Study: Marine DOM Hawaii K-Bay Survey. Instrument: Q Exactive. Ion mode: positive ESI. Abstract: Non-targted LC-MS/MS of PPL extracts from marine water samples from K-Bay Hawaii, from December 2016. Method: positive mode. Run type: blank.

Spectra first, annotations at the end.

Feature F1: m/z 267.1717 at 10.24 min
90.9768 30
98.9843 100 H4O4P+ (C12H24 lost)
155.0463 7 C4H12O4P+ (C8H16 lost)
158.9643 10
Feature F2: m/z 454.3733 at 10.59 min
85.1014 13 C6H13+
89.0598 100 C4H9O2+
90.0632 5
133.0859 59 C6H13O3+
134.0895 5
177.1122 18 C8H17O4+
182.8944 3
195.1226 4 C8H19O5+
239.1491 3
283.1747 35 C12H27O7+ (C11H25N lost)
284.1787 5
372.1671 6
437.3467 9 C23H49O7+ (NH3 lost)
Feature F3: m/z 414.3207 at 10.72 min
85.1014 24 C6H13+
89.0597 63
119.0855 51 C9H11+
121.0648 69 C8H9O+
133.0860 31
165.0910 46 C10H13O2+
209.1179 13 C12H17O3+
271.1537 100 C14H23O5+ (C9H21N lost)
272.1570 22
346.2416 38
373.1599 20
396.4203 25
397.2950 11 C23H41O5+ (NH3 lost)
397.4238 10
Feature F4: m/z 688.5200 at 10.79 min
85.1014 18 C6H13+
87.0440 16 C4H7O2+
89.0598 100 C4H9O2+
97.1010 3
99.1170 3
117.0907 4 C6H13O2+
133.0859 59 C6H13O3+
177.1118 10 C8H17O4+
585.3961 3
643.4412 12
646.6066 3
Feature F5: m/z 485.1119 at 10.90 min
81.1111 2
85.1011 3 C6H13+
89.0598 10
101.0594 2 C5H9O2+
128.9539 2
133.0865 3
184.8894 4
226.9878 2
269.1147 3
485.1126 100 C23H21F3N2NaO3S+ precursor
Feature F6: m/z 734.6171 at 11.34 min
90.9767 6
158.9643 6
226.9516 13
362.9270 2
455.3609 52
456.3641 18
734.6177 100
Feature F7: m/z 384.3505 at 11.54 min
81.0701 27 C6H9+
83.0859 25 C6H11+
95.0855 17 C7H11+
97.1010 33 C7H13+
107.9669 45
111.0806 14 C7H11O+
111.1169 14 C8H15+
114.0915 15 C6H12NO+
121.1015 15 C9H13+
135.1171 17 C10H15+
303.3037 16 C22H39+ (CH7NO3 lost)
321.3158 30 C22H41O+ (CH5NO2 lost)
338.3421 100 C22H44NO+ (CH2O2 lost)
339.3452 30

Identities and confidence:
F1 (267.1717): Best structure, with high confidence: Tributyl phosphate, CCCCOP(=O)(OCCCC)OCCCC (C12H27O4P, [M+H]+). Estimated probability 0.93.
Structure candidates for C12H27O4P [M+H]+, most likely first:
Tributyl phosphate, CCCCOP(=O)(OCCCC)OCCCC, p=93%
not listed, p=7%
F2 (454.3733): Likely formula C23H48O7 ([M+NH4]+, ion C23H52NO7+). Class: Organooxygen compounds.
Structure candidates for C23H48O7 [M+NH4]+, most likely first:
CCCCCCCCCCCOCCOCCOCCOCCOCCOCCO, p=13%
CCCCCCCCCC(C)OCCOCCOCCOCCOCCOCCO (in silico), p=11%
CCCCCCC(CCCC)OCCOCCOCCOCCOCCOCCO, p=3%
CCCCCCCCC(CC)OCCOCCOCCOCCOCCOCCO (in silico), p=3%
not listed, p=70%
F3 (414.3207): Likely formula C23H40O5 ([M+NH4]+, ion C23H44NO5+). Estimated probability 0.93.
Structure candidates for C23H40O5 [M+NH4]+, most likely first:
nonoxynol 4, CCCCCCCCCc1ccc(OCCOCCOCCOCCO)cc1, p=8%
CCCCCCC(C)(C)c1ccc(OCCOCCOCCOCCO)cc1, p=5%
not listed, p=87%
F4 (688.5200): Likely formula C34H70O12 ([M+NH4]+, ion C34H74NO12+). Class: Organooxygen compounds.
Structure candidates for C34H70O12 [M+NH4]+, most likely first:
CCCCCCCCCCCCOCCOCCOCCOCCOCCOCCOCCOCCOCCOCCOCCO, p=46%
CCCCCCCCCCOCC(C)OCC(C)OCCOCCOCCOCCOCCOCCOCCOCCOCCO (in silico), p=6%
not listed, p=48%
F5 (485.1119): Composition C23H21F3N2NaO3S+; not identified further. Another ion of the same compound would help confirm this.
F6 (734.6171): No annotation.
F7 (384.3505): Likely formula C23H45NO3 ([M+H]+, ion C23H46NO3+). Estimated probability 0.94.
Structure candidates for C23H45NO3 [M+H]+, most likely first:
23-amino-23-oxotricosanoic acid, NC(=O)CCCCCCCCCCCCCCCCCCCCCC(=O)O, p=9%
2-amino-8-oxotricosanoic acid, CCCCCCCCCCCCCCCC(=O)CCCCCC(N)C(=O)O, p=5%
not listed, p=86%
